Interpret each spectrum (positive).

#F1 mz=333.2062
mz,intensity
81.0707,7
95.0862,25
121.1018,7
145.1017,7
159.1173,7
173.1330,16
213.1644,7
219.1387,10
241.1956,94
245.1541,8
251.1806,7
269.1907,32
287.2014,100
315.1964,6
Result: Ion formula C20H29O4+; adduct and structure open. Confidence 1.00. Elutes at 704 s.
Fragment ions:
81.0707 = C6H9+
95.0862 = C7H11+
121.1018 = C9H13+
145.1017 = C11H13+ (C9H16O4 lost)
159.1173 = C12H15+ (C8H14O4 lost)
173.1330 = C13H17+ (C7H12O4 lost)
213.1644 = C16H21+ (C4H8O4 lost)
219.1387 = C14H19O2+ (C6H10O2 lost)
241.1956 = C18H25+ (C2H4O4 lost)
245.1541 = C16H21O2+ (C4H8O2 lost)
251.1806 = C19H23+ (CH6O4 lost)
269.1907 = C19H25O+ (CH2O2 + H2O lost)
287.2014 = C19H27O2+ (CH2O2 lost)
315.1964 = C20H27O3+ (H2O lost)

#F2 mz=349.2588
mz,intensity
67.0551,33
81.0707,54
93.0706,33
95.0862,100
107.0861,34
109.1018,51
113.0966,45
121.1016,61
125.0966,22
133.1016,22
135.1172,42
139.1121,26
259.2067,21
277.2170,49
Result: Ion C18H37O6+, likely [M+H]+ of C18H36O6; structure open. Class: Fatty Acyls. Confidence 0.95. Elutes at 702 s.
Structure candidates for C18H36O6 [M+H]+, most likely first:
9,10,12,13-Tetrahydroxyoctadecanoic acid, CCCCCC(O)C(O)CC(O)C(O)CCCCCCCC(=O)O: 19%
O=C(O)CCCCCCCC(O)CCC(O)C(O)CCCCCO (in silico): 5%
other: 76%
Fragment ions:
67.0551 = C5H7+
81.0707 = C6H9+
93.0706 = C7H9+
95.0862 = C7H11+
107.0861 = C8H11+
109.1018 = C8H13+
113.0966 = C7H13O+
121.1016 = C9H13+
125.0966 = C8H13O+
133.1016 = C10H13+
135.1172 = C10H15+
139.1121 = C9H15O+
259.2067 = C18H27O+ (H10O5 lost)
277.2170 = C18H29O2+ (H8O4 lost)

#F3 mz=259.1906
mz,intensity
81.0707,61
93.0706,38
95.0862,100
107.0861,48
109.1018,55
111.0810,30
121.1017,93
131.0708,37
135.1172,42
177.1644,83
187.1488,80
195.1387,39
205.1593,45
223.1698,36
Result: Ion C14H27O4+, likely [M+H]+ of C14H26O4; structure open. Confidence 0.88. Elutes at 706 s.
Fragment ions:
81.0707 = C6H9+ (C8H18O4 lost)
93.0706 = C7H9+ (C7H18O4 lost)
95.0862 = C7H11+ (C7H16O4 lost)
107.0861 = C8H11+ (C6H16O4 lost)
109.1018 = C8H13+ (C6H14O4 lost)
111.0810 = C7H11O+ (C7H16O3 lost)
121.1017 = C9H13+ (C5H14O4 lost)
131.0708 = C6H11O3+ (C8H16O lost)
135.1172 = C10H15+ (C4H12O4 lost)
177.1644 = C13H21+ (CH6O4 lost)
187.1488 = C14H19+ (H8O4 lost)
195.1387 = C12H19O2+ (C2H8O2 lost)
205.1593 = C14H21O+ (3 H2O lost)
223.1698 = C14H23O2+ (2 H2O lost)

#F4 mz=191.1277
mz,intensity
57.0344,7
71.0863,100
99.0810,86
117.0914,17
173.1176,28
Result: Ion C9H19O4+, likely [M+H]+ of C9H18O4; structure open. Confidence 0.99. Elutes at 700 s.
Structure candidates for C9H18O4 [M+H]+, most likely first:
[(2R)-2,3-dihydroxypropyl] hexanoate, CCCCCC(=O)OCC(O)CO: 49%
other: 51%
Fragment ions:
57.0344 = C3H5O+ (C6H14O3 lost)
71.0863 = C5H11+ (C4H8O4 lost)
99.0810 = C6H11O+ (C3H8O3 lost)
117.0914 = C6H13O2+ (C3H6O2 lost)
173.1176 = C9H17O3+ (H2O lost)

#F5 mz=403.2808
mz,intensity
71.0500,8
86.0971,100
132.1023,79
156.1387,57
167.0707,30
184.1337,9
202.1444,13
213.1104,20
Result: Ion formula C20H39N2O6+; adduct and structure open. Confidence 0.99. Elutes at 703 s.
Structure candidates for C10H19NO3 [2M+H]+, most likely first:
C4:0 N-Acyl Leucine, CCCC(=O)NC(CC(C)C)C(=O)O: 21%
N-butyryl-isoleucine, CCCC(=O)NC(C(=O)O)C(C)CC: 14%
2-(butanoylamino)hexanoic acid, CCCCC(NC(=O)CCC)C(=O)O: 6%
other: 59%
Fragment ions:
71.0500 = C4H7O+
86.0971 = C5H12N+
132.1023 = C6H14NO2+
156.1387 = C9H18NO+
167.0707 = C9H11O3+
184.1337 = C10H18NO2+
202.1444 = C10H20NO3+

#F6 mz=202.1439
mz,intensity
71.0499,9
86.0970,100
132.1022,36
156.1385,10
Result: Ion C10H20NO3+, likely [M+H]+ of C10H19NO3; structure open. Confidence 1.00. Elutes at 702 s.
Fragment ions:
71.0499 = C4H7O+ (C6H13NO2 lost)
86.0970 = C5H12N+ (C5H8O3 lost)
132.1022 = C6H14NO2+ (C4H6O lost)
156.1385 = C9H18NO+ (CH2O2 lost)

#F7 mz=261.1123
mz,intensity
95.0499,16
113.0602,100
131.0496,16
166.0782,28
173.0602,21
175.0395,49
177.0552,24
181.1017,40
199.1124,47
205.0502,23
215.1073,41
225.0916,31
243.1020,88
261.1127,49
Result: Ion formula C15H17O4+; adduct and structure open. Confidence 1.00. Elutes at 705 s.
Fragment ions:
95.0499 = C6H7O+ (C9H10O3 lost)
113.0602 = C6H9O2+ (C9H8O2 lost)
131.0496 = C9H7O+ (C6H10O3 lost)
166.0782 = C13H10+•
173.0602 = C11H9O2+ (C4H8O2 lost)
175.0395 = C10H7O3+ (C5H10O lost)
177.0552 = C10H9O3+ (C5H8O lost)
181.1017 = C14H13+ (CH4O4 lost)
199.1124 = C14H15O+ (CH2O3 lost)
205.0502 = C11H9O4+ (C4H8 lost)
215.1073 = C14H15O2+ (CH2O2 lost)
225.0916 = C15H13O2+ (2 H2O lost)
243.1020 = C15H15O3+ (H2O lost)
261.1127 = C15H17O4+ precursor

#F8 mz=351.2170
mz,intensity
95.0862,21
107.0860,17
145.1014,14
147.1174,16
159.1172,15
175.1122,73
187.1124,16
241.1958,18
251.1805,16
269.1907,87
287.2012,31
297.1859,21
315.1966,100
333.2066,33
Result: Ion formula C20H31O5+; adduct and structure open. Confidence 1.00. Elutes at 705 s.
Fragment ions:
95.0862 = C7H11+
107.0860 = C8H11+
145.1014 = C11H13+
147.1174 = C11H15+
159.1172 = C12H15+ (C8H16O5 lost)
175.1122 = C12H15O+ (C8H16O4 lost)
187.1124 = C13H15O+ (C7H16O4 lost)
241.1958 = C18H25+ (C2H6O5 lost)
251.1805 = C19H23+ (CH8O5 lost)
269.1907 = C19H25O+ (CH6O4 lost)
287.2012 = C19H27O2+ (CH2O2 + H2O lost)
297.1859 = C20H25O2+ (3 H2O lost)
315.1966 = C20H27O3+ (2 H2O lost)
333.2066 = C20H29O4+ (H2O lost)

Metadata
Organism or sample type: Mus musculus
Acquired on: Q-Exactive
Study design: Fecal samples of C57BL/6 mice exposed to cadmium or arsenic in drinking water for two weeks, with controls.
Sample metadata: medium: drinking water; material: feces; method: nanoLC Q-Exactive positive DDA; strain: C57BL/6; time: 2 weeks exposure
Project: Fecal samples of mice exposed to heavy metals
